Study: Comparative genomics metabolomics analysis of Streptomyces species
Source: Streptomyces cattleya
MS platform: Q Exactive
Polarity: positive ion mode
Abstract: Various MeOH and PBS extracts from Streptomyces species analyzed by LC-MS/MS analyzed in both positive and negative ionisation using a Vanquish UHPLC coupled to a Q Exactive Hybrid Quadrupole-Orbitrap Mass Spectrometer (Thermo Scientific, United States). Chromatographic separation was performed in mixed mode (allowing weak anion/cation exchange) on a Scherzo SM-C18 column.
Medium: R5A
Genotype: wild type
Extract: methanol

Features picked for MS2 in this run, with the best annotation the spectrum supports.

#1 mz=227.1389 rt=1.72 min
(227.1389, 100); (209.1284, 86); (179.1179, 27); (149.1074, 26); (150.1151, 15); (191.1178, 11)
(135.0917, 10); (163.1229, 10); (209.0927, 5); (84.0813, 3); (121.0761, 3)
Likely formula C11H18N2O3 ([M+H]+, ion C11H19N2O3+).
Fragment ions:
- 227.1389 C11H19N2O3+ precursor
- 209.1284 C11H17N2O2+ loss of H2O
- 191.1178 C11H15N2O+ loss of 2 H2O
- 179.1179 C10H15N2O+ loss of CH4O2
- 163.1229 C10H15N2+ loss of CH2O2 + H2O
- 150.1151 C9H14N2+•
- 149.1074 C9H13N2+ loss of C2H6O3
- 135.0917 C8H11N2+ loss of C3H8O3

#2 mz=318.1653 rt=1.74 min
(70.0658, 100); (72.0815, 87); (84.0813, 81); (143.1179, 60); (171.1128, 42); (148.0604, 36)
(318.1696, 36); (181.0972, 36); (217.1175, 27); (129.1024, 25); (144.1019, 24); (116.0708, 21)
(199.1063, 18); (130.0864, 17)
Likely formula C13H23N3O6 ([M+H]+, ion C13H24N3O6+). Class: Polypeptides.
Fragment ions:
- 318.1696 C13H24N3O6+ precursor
- 181.0972 C9H13N2O2+ loss of C4H11NO4
- 171.1128 C8H15N2O2+ loss of C5H9NO4
- 148.0604 C5H10NO4+ loss of C8H14N2O2
- 144.1019 C7H14NO2+ loss of C6H10N2O4
- 143.1179 C7H15N2O+ loss of C6H9NO5
- 130.0864 C6H12NO2+ loss of C7H12N2O4
- 129.1024 C6H13N2O+ loss of C7H11NO5
- 116.0708 C5H10NO2+
- 84.0813 C5H10N+
- 72.0815 C4H10N+
- 70.0658 C4H8N+

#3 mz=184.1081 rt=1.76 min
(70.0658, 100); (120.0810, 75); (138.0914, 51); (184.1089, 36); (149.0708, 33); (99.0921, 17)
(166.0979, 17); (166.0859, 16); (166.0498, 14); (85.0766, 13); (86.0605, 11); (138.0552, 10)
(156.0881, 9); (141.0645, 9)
Ion formula C8H14N3O2+; adduct and structure open.
Fragment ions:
- 184.1089 C8H14N3O2+ precursor
- 166.0979 C8H12N3O+ loss of H2O
- 149.0708 C8H9N2O+ loss of H2O + NH3
- 138.0552 C7H8NO2+ loss of CH6N2
- 99.0921 C5H11N2+ loss of C3H3NO2
- 86.0605 C4H8NO+ loss of C4H6N2O
- 85.0766 C4H9N2+ loss of C4H5NO2
- 70.0658 C4H8N+ loss of C4H6N2O2

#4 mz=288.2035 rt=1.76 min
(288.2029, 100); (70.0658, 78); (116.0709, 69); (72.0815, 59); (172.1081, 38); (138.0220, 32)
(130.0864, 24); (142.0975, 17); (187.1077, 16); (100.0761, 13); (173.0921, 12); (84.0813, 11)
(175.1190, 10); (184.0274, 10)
Likely formula C12H25N5O3 ([M+H]+, ion C12H26N5O3+). Class: Carboxylic acids and derivatives.
Fragment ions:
- 288.2029 C12H26N5O3+ precursor
- 187.1077 C8H15N2O3+ loss of C4H11N3
- 175.1190 C6H15N4O2+ loss of C6H11NO
- 173.0921 C7H13N2O3+ loss of C5H13N3
- 172.1081 C7H14N3O2+ loss of C5H12N2O
- 142.0975 C6H12N3O+ loss of C6H14N2O2
- 130.0864 C6H12NO2+ loss of C6H14N4O
- 116.0709 C5H10NO2+ loss of C7H16N4O
- 100.0761 C5H10NO+ loss of C7H16N4O2
- 84.0813 C5H10N+
- 72.0815 C4H10N+
- 70.0658 C4H8N+

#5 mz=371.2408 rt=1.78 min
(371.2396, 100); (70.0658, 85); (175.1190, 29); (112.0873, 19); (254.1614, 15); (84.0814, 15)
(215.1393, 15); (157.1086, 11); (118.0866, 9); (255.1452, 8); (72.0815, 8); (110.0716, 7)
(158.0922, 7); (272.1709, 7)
Likely formula C16H30N6O4 ([M+H]+, ion C16H31N6O4+). Class: Carboxylic acids and derivatives.
Possible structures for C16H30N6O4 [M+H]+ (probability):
- Arg-Pro-Val, CC(C)C(NC(=O)C1CCCN1C(=O)C(N)CCCN=C(N)N)C(=O)O: 0.18
- none of these: 0.82
Fragment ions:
- 371.2396 C16H31N6O4+ precursor
- 255.1452 C11H19N4O3+ loss of C5H12N2O
- 254.1614 C11H20N5O2+ loss of C5H11NO2
- 215.1393 C10H19N2O3+ loss of C6H12N4O
- 175.1190 C6H15N4O2+ loss of C10H16N2O2
- 158.0922 C6H12N3O2+
- 157.1086 C6H13N4O+
- 118.0866 C5H12NO2+
- 112.0873 C5H10N3+
- 110.0716 C5H8N3+
- 84.0814 C5H10N+
- 72.0815 C4H10N+
- 70.0658 C4H8N+

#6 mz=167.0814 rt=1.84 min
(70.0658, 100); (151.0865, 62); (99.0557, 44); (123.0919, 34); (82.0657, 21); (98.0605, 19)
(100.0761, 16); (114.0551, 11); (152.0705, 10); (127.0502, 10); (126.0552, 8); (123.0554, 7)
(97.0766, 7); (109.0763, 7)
Ion formula C8H11N2O2+; adduct and structure open.
Fragment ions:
- 127.0502 C5H7N2O2+ loss of C3H4
- 126.0552 C6H8NO2+ loss of C2H3N
- 123.0919 C7H11N2+ loss of CO2
- 123.0554 C6H7N2O+ loss of C2H4O
- 114.0551 C5H8NO2+ loss of C3H3N
- 109.0763 C6H9N2+ loss of C2H2O2
- 100.0761 C5H10NO+ loss of C3HNO
- 99.0557 C4H7N2O+ loss of C4H4O
- 98.0605 C5H8NO+ loss of C3H3NO
- 97.0766 C5H9N2+ loss of C3H2O2
- 82.0657 C5H8N+ loss of C3H3NO2
- 70.0658 C4H8N+ loss of C4H3NO2

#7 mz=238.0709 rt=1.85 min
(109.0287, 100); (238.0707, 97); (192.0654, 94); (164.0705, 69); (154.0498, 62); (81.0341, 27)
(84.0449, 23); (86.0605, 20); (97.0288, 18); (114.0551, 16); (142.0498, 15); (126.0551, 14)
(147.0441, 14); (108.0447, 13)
Likely formula C11H11NO5 ([M+H]+, ion C11H12NO5+). Class: Carboxylic acids and derivatives.
Possible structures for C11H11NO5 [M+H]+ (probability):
- O=C(CN1C(=O)CCC1C(=O)O)c1ccco1: 0.21
- none of these: 0.79
Fragment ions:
- 238.0707 C11H12NO5+ precursor
- 192.0654 C10H10NO3+ loss of CH2O2
- 164.0705 C9H10NO2+ loss of C2H2O3
- 154.0498 C7H8NO3+ loss of C4H4O2
- 147.0441 C9H7O2+ loss of C2H5NO3
- 142.0498 C6H8NO3+ loss of C5H4O2
- 126.0551 C6H8NO2+ loss of C5H4O3
- 114.0551 C5H8NO2+ loss of C6H4O3
- 109.0287 C6H5O2+ loss of C5H7NO3
- 108.0447 C6H6NO+ loss of C5H6O4
- 97.0288 C5H5O2+ loss of C6H7NO3
- 86.0605 C4H8NO+ loss of C7H4O4
- 84.0449 C4H6NO+ loss of C7H6O4
- 81.0341 C5H5O+ loss of C6H7NO4

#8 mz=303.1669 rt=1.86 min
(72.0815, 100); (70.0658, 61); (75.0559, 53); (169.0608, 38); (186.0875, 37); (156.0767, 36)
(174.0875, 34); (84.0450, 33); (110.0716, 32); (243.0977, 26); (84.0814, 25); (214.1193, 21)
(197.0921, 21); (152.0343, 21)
Likely formula C12H22N4O5 ([M+H]+, ion C12H23N4O5+).
Possible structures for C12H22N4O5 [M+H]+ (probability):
- Val-Asn-Ala, CC(NC(=O)C(CC(N)=O)NC(=O)C(N)C(C)C)C(=O)O: 0.10
- none of these: 0.90
Fragment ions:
- 243.0977 C10H15N2O5+ loss of C2H8N2
- 214.1193 C9H16N3O3+ loss of C3H7NO2
- 197.0921 C9H13N2O3+ loss of C3H10N2O2
- 186.0875 C7H12N3O3+ loss of C5H11NO2
- 174.0875 C6H12N3O3+ loss of C6H11NO2
- 169.0608 C7H9N2O3+ loss of C5H14N2O2
- 156.0767 C6H10N3O2+ loss of C6H13NO3
- 152.0343 C7H6NO3+ loss of C5H17N3O2
- 110.0716 C5H8N3+ loss of C7H15NO5
- 84.0814 C5H10N+
- 84.0450 C4H6NO+
- 75.0559 C2H7N2O+
- 72.0815 C4H10N+
- 70.0658 C4H8N+

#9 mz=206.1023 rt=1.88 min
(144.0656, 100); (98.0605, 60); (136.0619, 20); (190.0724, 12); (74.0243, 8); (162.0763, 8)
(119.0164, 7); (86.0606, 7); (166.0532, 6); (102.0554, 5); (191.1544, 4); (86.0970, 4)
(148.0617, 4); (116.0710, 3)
Likely formula C8H15NO5 ([M+H]+, ion C8H16NO5+). Class: Carboxylic acids and derivatives.
Fragment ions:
- 162.0763 C6H12NO4+ loss of C2H4O
- 144.0656 C6H10NO3+ loss of C2H6O2
- 102.0554 C4H8NO2+ loss of C4H8O3
- 98.0605 C5H8NO+ loss of C3H8O4
- 86.0606 C4H8NO+ loss of C4H8O4
- 74.0243 C2H4NO2+ loss of C6H12O3

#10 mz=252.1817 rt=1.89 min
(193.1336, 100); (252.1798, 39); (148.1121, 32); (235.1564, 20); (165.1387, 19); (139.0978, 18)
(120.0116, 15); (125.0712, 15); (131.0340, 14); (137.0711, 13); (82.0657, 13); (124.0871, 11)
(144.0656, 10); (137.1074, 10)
Best ion formula, uncertain: C12H22N5O+.
Possible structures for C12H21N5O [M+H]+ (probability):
- Arglecin, CC(C)Cc1ncc(CCCNC(=N)N)[nH]c1=O: 0.09
- CC(C)C1C(=O)C(CCCNC(=N)N)=NC=C1N: 0.09
- none of these: 0.82
Fragment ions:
- 252.1798 C12H22N5O+ precursor
- 235.1564 C12H19N4O+ loss of NH3
- 193.1336 C11H17N2O+ loss of CH5N3
- 165.1387 C10H17N2+ loss of C2H5N3O
- 148.1121 C10H14N+ loss of C2H8N4O
- 139.0978 C6H11N4+ loss of C6H11NO
- 137.1074 C8H13N2+ loss of C4H9N3O
- 137.0711 C7H9N2O+ loss of C5H13N3
- 125.0712 C6H9N2O+ loss of C6H13N3
- 124.0871 C6H10N3+ loss of C6H12N2O
- 82.0657 C5H8N+ loss of C7H14N4O

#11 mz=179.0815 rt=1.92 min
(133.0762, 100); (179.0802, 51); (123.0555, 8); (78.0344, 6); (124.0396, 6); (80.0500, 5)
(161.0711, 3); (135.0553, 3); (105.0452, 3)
No annotation.

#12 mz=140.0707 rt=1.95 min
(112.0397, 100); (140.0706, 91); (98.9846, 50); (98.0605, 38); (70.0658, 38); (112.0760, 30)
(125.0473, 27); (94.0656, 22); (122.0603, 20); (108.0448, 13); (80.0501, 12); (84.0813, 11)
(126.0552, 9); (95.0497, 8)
Ion formula C7H10NO2+; adduct and structure open.
Fragment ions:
- 140.0706 C7H10NO2+ precursor
- 126.0552 C6H8NO2+ loss of CH2
- 125.0473 C6H7NO2+•
- 122.0603 C7H8NO+ loss of H2O
- 112.0760 C6H10NO+ loss of CO
- 112.0397 C5H6NO2+ loss of C2H4
- 108.0448 C6H6NO+ loss of CH4O
- 98.0605 C5H8NO+ loss of C2H2O
- 95.0497 C6H7O+ loss of CH3NO
- 94.0656 C6H8N+ loss of CH2O2
- 84.0813 C5H10N+ loss of C2O2
- 80.0501 C5H6N+ loss of C2H4O2
- 70.0658 C4H8N+ loss of C3H2O2

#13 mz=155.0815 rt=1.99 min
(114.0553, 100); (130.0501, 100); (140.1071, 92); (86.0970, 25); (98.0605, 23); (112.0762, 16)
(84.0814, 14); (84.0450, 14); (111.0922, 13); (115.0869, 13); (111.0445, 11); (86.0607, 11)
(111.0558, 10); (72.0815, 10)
Ion formula C7H11N2O2+; adduct and structure open.
Fragment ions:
- 114.0553 C5H8NO2+ loss of C2H3N
- 112.0762 C6H10NO+ loss of HNCO
- 111.0922 C6H11N2+ loss of CO2
- 111.0558 C5H7N2O+ loss of C2H4O
- 111.0445 C6H7O2+ loss of CH4N2
- 98.0605 C5H8NO+ loss of C2H3NO
- 86.0607 C4H8NO+ loss of C3H3NO
- 84.0814 C5H10N+ loss of C2HNO2
- 84.0450 C4H6NO+ loss of C3H5NO
- 72.0815 C4H10N+ loss of C3HNO2

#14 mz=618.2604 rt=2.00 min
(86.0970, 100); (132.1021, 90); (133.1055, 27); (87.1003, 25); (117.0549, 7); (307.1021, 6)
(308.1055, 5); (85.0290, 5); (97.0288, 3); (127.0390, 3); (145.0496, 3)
Ion formula C24H44NO17+; adduct and structure open. Class: Organooxygen compounds.
Fragment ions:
- 307.1021 C12H19O9+
- 132.1021 C6H14NO2+
- 117.0549 C5H9O3+
- 86.0970 C5H12N+
- 85.0290 C4H5O2+

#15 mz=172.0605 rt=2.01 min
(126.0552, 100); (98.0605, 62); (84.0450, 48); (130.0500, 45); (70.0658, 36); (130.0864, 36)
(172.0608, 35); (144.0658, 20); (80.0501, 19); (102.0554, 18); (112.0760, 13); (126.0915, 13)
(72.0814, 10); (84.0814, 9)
Ion formula C7H10NO4+; adduct and structure open.
Possible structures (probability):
- N-acetyl-dl-glutamic acid, CC(=O)NC(CCC(=O)O)C(=O)O as [M+H-H2O]+: 0.07
- CC(=O)C(=O)NC(C(=O)O)C(C)O as [M+H-H2O]+ (in silico): 0.06
- 2-(ethynylamino)pentanedioic acid, C#CNC(CCC(=O)O)C(=O)O as [M+H]+: 0.06
- 1-oxaldehydoylpyrrolidine-2-carboxylic acid, O=CC(=O)N1CCCC1C(=O)O as [M+H]+: 0.04
- none of these: 0.77
Fragment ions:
- 172.0608 C7H10NO4+ precursor
- 144.0658 C6H10NO3+ loss of CO
- 130.0500 C5H8NO3+ loss of C2H2O
- 126.0552 C6H8NO2+ loss of CH2O2
- 102.0554 C4H8NO2+ loss of C3H2O2
- 98.0605 C5H8NO+ loss of C2H2O3
- 84.0814 C5H10N+ loss of C2O4
- 84.0450 C4H6NO+ loss of C3H4O3
- 80.0501 C5H6N+ loss of C2H4O4
- 72.0814 C4H10N+ loss of C3O4
- 70.0658 C4H8N+ loss of C3H2O4

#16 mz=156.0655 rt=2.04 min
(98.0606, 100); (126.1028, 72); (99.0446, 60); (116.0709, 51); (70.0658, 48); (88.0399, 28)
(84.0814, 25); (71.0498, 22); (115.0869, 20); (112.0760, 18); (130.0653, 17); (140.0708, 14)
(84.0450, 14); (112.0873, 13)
Ion formula C7H10NO3+; adduct and structure open.
Fragment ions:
- 112.0760 C6H10NO+ loss of CO2
- 99.0446 C5H7O2+ loss of C2H3NO
- 98.0606 C5H8NO+ loss of C2H2O2
- 88.0399 C3H6NO2+ loss of C4H4O
- 84.0814 C5H10N+ loss of C2O3
- 84.0450 C4H6NO+ loss of C3H4O2
- 71.0498 C4H7O+ loss of C3H3NO2
- 70.0658 C4H8N+ loss of C3H2O3

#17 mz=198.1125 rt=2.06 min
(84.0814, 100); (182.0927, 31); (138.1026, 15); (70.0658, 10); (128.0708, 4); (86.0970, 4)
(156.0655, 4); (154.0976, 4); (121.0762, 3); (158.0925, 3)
Ion formula C10H16NO3+; adduct and structure open.
Fragment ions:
- 156.0655 C7H10NO3+ loss of C3H6
- 128.0708 C6H10NO2+ loss of C4H6O
- 86.0970 C5H12N+ loss of C5H4O3
- 84.0814 C5H10N+ loss of C5H6O3
- 70.0658 C4H8N+ loss of C6H8O3

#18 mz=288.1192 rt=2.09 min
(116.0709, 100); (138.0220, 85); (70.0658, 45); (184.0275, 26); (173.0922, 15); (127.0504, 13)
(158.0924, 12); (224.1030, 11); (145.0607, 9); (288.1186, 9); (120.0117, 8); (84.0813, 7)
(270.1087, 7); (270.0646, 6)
Likely formula C11H17N3O6 ([M+H]+, ion C11H18N3O6+).
Possible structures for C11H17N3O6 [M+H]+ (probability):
- Asp-Gly-Pro, NC(CC(=O)O)C(=O)NCC(=O)N1CCCC1C(=O)O: 0.50
- none of these: 0.50
Fragment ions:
- 288.1186 C11H18N3O6+ precursor
- 270.1087 C11H16N3O5+ loss of H2O
- 224.1030 C10H14N3O3+ loss of CH2O2 + H2O
- 173.0922 C7H13N2O3+ loss of C4H5NO3
- 158.0924 C6H12N3O2+ loss of C5H6O4
- 145.0607 C5H9N2O3+ loss of C6H9NO3
- 127.0504 C5H7N2O2+ loss of C6H11NO4
- 116.0709 C5H10NO2+ loss of C6H8N2O4
- 84.0813 C5H10N+
- 70.0658 C4H8N+

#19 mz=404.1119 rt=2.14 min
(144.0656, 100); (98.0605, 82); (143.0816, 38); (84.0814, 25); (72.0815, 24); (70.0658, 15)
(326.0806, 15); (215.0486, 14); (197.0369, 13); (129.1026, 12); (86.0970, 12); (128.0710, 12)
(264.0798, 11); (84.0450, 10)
Likely formula C15H21N3O8S ([M+H]+, ion C15H22N3O8S+).
Possible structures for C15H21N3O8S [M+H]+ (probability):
- COC1(NC(=O)CCCC(N)C(=O)O)C(=O)N2C(C(=O)O)=C(CO)CSC21: 0.44
- none of these: 0.56
Fragment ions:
- 326.0806 C13H16N3O5S+ loss of C2H6O3
- 264.0798 C12H14N3O2S+ loss of C3H8O6
- 215.0486 C8H11N2O3S+ loss of C7H11NO5
- 144.0656 C6H10NO3+
- 143.0816 C6H11N2O2+
- 129.1026 C6H13N2O+
- 128.0710 C6H10NO2+
- 98.0605 C5H8NO+
- 86.0970 C5H12N+
- 84.0814 C5H10N+
- 84.0450 C4H6NO+
- 72.0815 C4H10N+
- 70.0658 C4H8N+

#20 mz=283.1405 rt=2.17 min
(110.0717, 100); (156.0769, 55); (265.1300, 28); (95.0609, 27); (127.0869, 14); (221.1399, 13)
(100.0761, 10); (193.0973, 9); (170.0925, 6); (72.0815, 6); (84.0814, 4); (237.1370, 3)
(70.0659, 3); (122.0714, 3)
Level 3: related to the [M+H]+ ion of C4:0 N-Acyl Histidine, CCCC(=O)NC(Cc1c[nH]cn1)C(=O)O, with +C2H3NO (+57.0215 Da). Ion C12H19N4O4+, neutral C12H18N4O4. Treat the relationship as a lead only.
Fragment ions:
- 265.1300 C12H17N4O3+ loss of H2O
- 156.0769 C6H10N3O2+ loss of C6H9NO2
- 110.0717 C5H8N3+ loss of C7H11NO4
- 95.0609 C5H7N2+ loss of C7H12N2O4

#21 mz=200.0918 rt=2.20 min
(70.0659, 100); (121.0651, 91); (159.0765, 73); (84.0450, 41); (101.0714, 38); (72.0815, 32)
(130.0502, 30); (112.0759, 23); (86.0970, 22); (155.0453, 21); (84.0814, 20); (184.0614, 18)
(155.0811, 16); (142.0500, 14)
Ion formula C9H14NO4+; adduct and structure open.
Fragment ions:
- 184.0614 C8H10NO4+ loss of CH4
- 142.0500 C6H8NO3+ loss of C3H6O
- 130.0502 C5H8NO3+ loss of C4H6O
- 121.0651 C8H9O+ loss of CH5NO3
- 112.0759 C6H10NO+ loss of C3H4O3
- 86.0970 C5H12N+ loss of C4H2O4
- 84.0814 C5H10N+ loss of C4H4O4
- 84.0450 C4H6NO+ loss of C5H8O3
- 72.0815 C4H10N+ loss of C5H4O4
- 70.0659 C4H8N+ loss of C5H6O4

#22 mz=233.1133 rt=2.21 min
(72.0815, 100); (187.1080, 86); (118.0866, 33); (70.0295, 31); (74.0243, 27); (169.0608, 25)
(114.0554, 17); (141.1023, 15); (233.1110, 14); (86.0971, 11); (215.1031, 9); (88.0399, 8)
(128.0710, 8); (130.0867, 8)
Likely formula C9H16N2O5 ([M+H]+, ion C9H17N2O5+).
Possible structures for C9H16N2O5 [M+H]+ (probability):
- CC(C)C(NC(=O)CC(N)C(=O)O)C(=O)O: 0.46
- Aspartyl-Valine, CC(C)C(NC(=O)C(N)CC(=O)O)C(=O)O: 0.17
- none of these: 0.37
Fragment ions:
- 233.1110 C9H17N2O5+ precursor
- 215.1031 C9H15N2O4+ loss of H2O
- 187.1080 C8H15N2O3+ loss of CH2O2
- 169.0608 C7H9N2O3+ loss of C2H8O2
- 141.1023 C7H13N2O+ loss of C2H4O4
- 130.0867 C6H12NO2+ loss of C3H5NO3
- 128.0710 C6H10NO2+ loss of C3H7NO3
- 118.0866 C5H12NO2+ loss of C4H5NO3
- 114.0554 C5H8NO2+ loss of C4H9NO3
- 88.0399 C3H6NO2+ loss of C6H11NO3
- 86.0971 C5H12N+ loss of C4H5NO5
- 74.0243 C2H4NO2+ loss of C7H13NO3
- 72.0815 C4H10N+ loss of C5H7NO5
- 70.0295 C3H4NO+ loss of C6H13NO4

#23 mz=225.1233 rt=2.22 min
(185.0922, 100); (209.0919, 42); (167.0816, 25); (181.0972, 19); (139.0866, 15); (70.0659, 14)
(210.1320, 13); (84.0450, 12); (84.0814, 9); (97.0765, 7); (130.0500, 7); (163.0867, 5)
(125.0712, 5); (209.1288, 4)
Ion formula C11H17N2O3+; adduct and structure open. This ion alone may not settle the call.
Fragment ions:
- 209.0919 C10H13N2O3+ loss of CH4
- 185.0922 C8H13N2O3+ loss of C3H4
- 181.0972 C9H13N2O2+ loss of C2H4O
- 167.0816 C8H11N2O2+ loss of C3H6O
- 163.0867 C9H11N2O+ loss of C2H6O2
- 139.0866 C7H11N2O+ loss of C4H6O2
- 130.0500 C5H8NO3+ loss of C6H9N
- 125.0712 C6H9N2O+ loss of C5H8O2
- 97.0765 C5H9N2+ loss of C6H8O3
- 84.0814 C5H10N+ loss of C6H7NO3
- 84.0450 C4H6NO+ loss of C7H11NO2
- 70.0659 C4H8N+ loss of C7H9NO3

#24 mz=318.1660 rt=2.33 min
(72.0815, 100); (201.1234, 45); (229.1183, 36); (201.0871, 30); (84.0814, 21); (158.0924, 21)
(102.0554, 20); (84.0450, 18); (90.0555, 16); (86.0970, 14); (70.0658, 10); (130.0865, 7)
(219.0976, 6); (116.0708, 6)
Likely formula C13H23N3O6 ([M+H]+, ion C13H24N3O6+).
Fragment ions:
- 229.1183 C10H17N2O4+ loss of C3H7NO2
- 219.0976 C8H15N2O5+ loss of C5H9NO
- 201.1234 C9H17N2O3+ loss of C4H7NO3
- 201.0871 C8H13N2O4+ loss of C5H11NO2
- 158.0924 C6H12N3O2+ loss of C7H12O4
- 130.0865 C6H12NO2+ loss of C7H12N2O4
- 116.0708 C5H10NO2+
- 102.0554 C4H8NO2+
- 90.0555 C3H8NO2+
- 86.0970 C5H12N+
- 84.0814 C5H10N+
- 84.0450 C4H6NO+
- 72.0815 C4H10N+
- 70.0658 C4H8N+

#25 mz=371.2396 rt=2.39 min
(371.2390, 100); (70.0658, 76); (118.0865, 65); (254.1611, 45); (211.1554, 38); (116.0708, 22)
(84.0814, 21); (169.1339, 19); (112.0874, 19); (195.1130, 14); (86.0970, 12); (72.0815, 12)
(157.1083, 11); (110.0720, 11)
Likely formula C16H30N6O4 ([M+H]+, ion C16H31N6O4+). Class: Carboxylic acids and derivatives.
Possible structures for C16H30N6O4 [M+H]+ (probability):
- Arg-Val-Pro, CC(C)C(NC(=O)C(N)CCCN=C(N)N)C(=O)N1CCCC1C(=O)O: 0.55
- none of these: 0.45
Fragment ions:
- 371.2390 C16H31N6O4+ precursor
- 254.1611 C11H20N5O2+ loss of C5H11NO2
- 211.1554 C10H19N4O+ loss of C6H12N2O3
- 195.1130 C10H15N2O2+ loss of C6H16N4O2
- 169.1339 C9H17N2O+
- 157.1083 C6H13N4O+
- 118.0865 C5H12NO2+
- 116.0708 C5H10NO2+
- 112.0874 C5H10N3+
- 110.0720 C5H8N3+
- 86.0970 C5H12N+
- 84.0814 C5H10N+
- 72.0815 C4H10N+
- 70.0658 C4H8N+

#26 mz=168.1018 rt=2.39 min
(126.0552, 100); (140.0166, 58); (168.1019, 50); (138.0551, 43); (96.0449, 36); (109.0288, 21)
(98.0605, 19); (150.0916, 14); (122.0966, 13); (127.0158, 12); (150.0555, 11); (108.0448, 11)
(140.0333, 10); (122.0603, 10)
Ion formula C9H14NO2+; adduct and structure open.
Fragment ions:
- 168.1019 C9H14NO2+ precursor
- 150.0916 C9H12NO+ loss of H2O
- 138.0551 C7H8NO2+ loss of C2H6
- 126.0552 C6H8NO2+ loss of C3H6
- 122.0966 C8H12N+ loss of CH2O2
- 122.0603 C7H8NO+ loss of C2H6O
- 109.0288 C6H5O2+ loss of C3H9N
- 108.0448 C6H6NO+ loss of C3H8O
- 98.0605 C5H8NO+ loss of C4H6O
- 96.0449 C5H6NO+ loss of C4H8O

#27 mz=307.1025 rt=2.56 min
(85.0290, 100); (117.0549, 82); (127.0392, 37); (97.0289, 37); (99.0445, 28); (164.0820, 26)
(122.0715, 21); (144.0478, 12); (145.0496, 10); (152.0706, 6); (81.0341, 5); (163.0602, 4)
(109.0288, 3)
Ion formula C12H19O9+; adduct and structure open. Possibly formed in the source.
Fragment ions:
- 163.0602 C6H11O5+ loss of C6H8O4
- 145.0496 C6H9O4+ loss of C6H10O5
- 127.0392 C6H7O3+ loss of C6H12O6
- 117.0549 C5H9O3+ loss of C7H10O6
- 99.0445 C5H7O2+
- 97.0289 C5H5O2+
- 85.0290 C4H5O2+
- 81.0341 C5H5O+

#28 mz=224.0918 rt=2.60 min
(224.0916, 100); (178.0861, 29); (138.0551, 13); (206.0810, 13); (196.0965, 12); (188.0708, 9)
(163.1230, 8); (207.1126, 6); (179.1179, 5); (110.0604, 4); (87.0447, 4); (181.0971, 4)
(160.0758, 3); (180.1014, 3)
Likely formula C11H13NO4 ([M+H]+, ion C11H14NO4+).
Fragment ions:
- 224.0916 C11H14NO4+ precursor
- 206.0810 C11H12NO3+ loss of H2O
- 196.0965 C10H14NO3+ loss of CO
- 188.0708 C11H10NO2+ loss of 2 H2O
- 180.1014 C10H14NO2+ loss of CO2
- 178.0861 C10H12NO2+ loss of CH2O2
- 160.0758 C10H10NO+ loss of CH2O2 + H2O
- 138.0551 C7H8NO2+ loss of C4H6O2
- 110.0604 C6H8NO+ loss of C5H6O3
- 87.0447 C4H7O2+ loss of C7H7NO2

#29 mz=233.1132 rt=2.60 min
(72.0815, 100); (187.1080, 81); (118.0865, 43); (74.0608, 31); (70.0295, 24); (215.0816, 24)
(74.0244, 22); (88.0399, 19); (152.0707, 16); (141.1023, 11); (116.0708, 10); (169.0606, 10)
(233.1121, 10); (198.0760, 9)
Likely formula C9H16N2O5 ([M+H]+, ion C9H17N2O5+).
Possible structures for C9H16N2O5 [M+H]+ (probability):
- CC(C)C(NC(=O)CC(N)C(=O)O)C(=O)O: 0.46
- Aspartyl-Valine, CC(C)C(NC(=O)C(N)CC(=O)O)C(=O)O: 0.17
- none of these: 0.37
Fragment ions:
- 233.1121 C9H17N2O5+ precursor
- 198.0760 C9H12NO4+ loss of H2O + NH3
- 187.1080 C8H15N2O3+ loss of CH2O2
- 169.0606 C7H9N2O3+ loss of C2H8O2
- 152.0707 C8H10NO2+ loss of CH7NO3
- 141.1023 C7H13N2O+ loss of C2H4O4
- 118.0865 C5H12NO2+ loss of C4H5NO3
- 116.0708 C5H10NO2+ loss of C4H7NO3
- 88.0399 C3H6NO2+ loss of C6H11NO3
- 74.0608 C3H8NO+ loss of C6H9NO4
- 74.0244 C2H4NO2+ loss of C7H13NO3
- 72.0815 C4H10N+ loss of C5H7NO5
- 70.0295 C3H4NO+ loss of C6H13NO4

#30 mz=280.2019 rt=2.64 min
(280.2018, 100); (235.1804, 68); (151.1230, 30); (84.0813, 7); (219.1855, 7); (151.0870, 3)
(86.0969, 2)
Ion formula C15H26N3O2+; adduct and structure open. Class: Carboxylic acids and derivatives.
Fragment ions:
- 280.2018 C15H26N3O2+ precursor
- 235.1804 C14H23N2O+ loss of CH3NO
- 219.1855 C14H23N2+ loss of CH3NO2
- 151.1230 C9H15N2+ loss of C6H11NO2
- 151.0870 C8H11N2O+ loss of C7H15NO
- 84.0813 C5H10N+ loss of C10H16N2O2

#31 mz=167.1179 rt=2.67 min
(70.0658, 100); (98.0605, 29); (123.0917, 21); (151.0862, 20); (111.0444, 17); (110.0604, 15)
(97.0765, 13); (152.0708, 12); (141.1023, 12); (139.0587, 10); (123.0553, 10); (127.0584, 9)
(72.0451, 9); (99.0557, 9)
Ion formula C9H15N2O+; adduct and structure open.
Fragment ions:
- 151.0862 C8H11N2O+ loss of CH4
- 141.1023 C7H13N2O+ loss of C2H2
- 123.0917 C7H11N2+ loss of C2H4O
- 123.0553 C6H7N2O+ loss of C3H8
- 110.0604 C6H8NO+ loss of C3H7N
- 99.0557 C4H7N2O+ loss of C5H8
- 98.0605 C5H8NO+ loss of C4H7N
- 97.0765 C5H9N2+ loss of C4H6O
- 72.0451 C3H6NO+ loss of C6H9N
- 70.0658 C4H8N+ loss of C5H7NO

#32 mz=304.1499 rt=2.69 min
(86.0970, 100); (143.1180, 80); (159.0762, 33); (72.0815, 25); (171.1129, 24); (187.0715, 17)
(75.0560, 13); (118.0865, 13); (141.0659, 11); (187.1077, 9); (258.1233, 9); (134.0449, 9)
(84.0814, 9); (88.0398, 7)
Likely formula C12H21N3O6 ([M+H]+, ion C12H22N3O6+).
Possible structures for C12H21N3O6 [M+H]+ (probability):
- Gly-Ile-Asp, CCC(C)C(NC(=O)CN)C(=O)NC(CC(=O)O)C(=O)O: 0.09
- Gly-Leu-Asp, CC(C)CC(NC(=O)CN)C(=O)NC(CC(=O)O)C(=O)O: 0.04
- none of these: 0.87
Fragment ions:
- 187.1077 C8H15N2O3+ loss of C4H7NO3
- 187.0715 C7H11N2O4+ loss of C5H11NO2
- 171.1129 C8H15N2O2+ loss of C4H7NO4
- 159.0762 C6H11N2O3+ loss of C6H11NO3
- 143.1180 C7H15N2O+ loss of C5H7NO5
- 141.0659 C6H9N2O2+ loss of C6H13NO4
- 134.0449 C4H8NO4+ loss of C8H14N2O2
- 118.0865 C5H12NO2+ loss of C7H10N2O4
- 88.0398 C3H6NO2+
- 86.0970 C5H12N+
- 84.0814 C5H10N+
- 75.0560 C2H7N2O+
- 72.0815 C4H10N+

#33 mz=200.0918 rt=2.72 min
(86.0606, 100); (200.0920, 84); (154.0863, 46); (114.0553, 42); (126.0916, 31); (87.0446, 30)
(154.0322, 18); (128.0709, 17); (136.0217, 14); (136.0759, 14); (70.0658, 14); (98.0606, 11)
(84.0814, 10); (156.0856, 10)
Ion formula C9H14NO4+; adduct and structure open.
Fragment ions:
- 200.0920 C9H14NO4+ precursor
- 154.0863 C8H12NO2+ loss of CH2O2
- 136.0759 C8H10NO+ loss of CH2O2 + H2O
- 128.0709 C6H10NO2+ loss of C3H4O2
- 126.0916 C7H12NO+ loss of C2H2O3
- 114.0553 C5H8NO2+ loss of C4H6O2
- 98.0606 C5H8NO+ loss of C4H6O3
- 87.0446 C4H7O2+ loss of C5H7NO2
- 86.0606 C4H8NO+ loss of C5H6O3
- 84.0814 C5H10N+ loss of C4H4O4
- 70.0658 C4H8N+ loss of C5H6O4
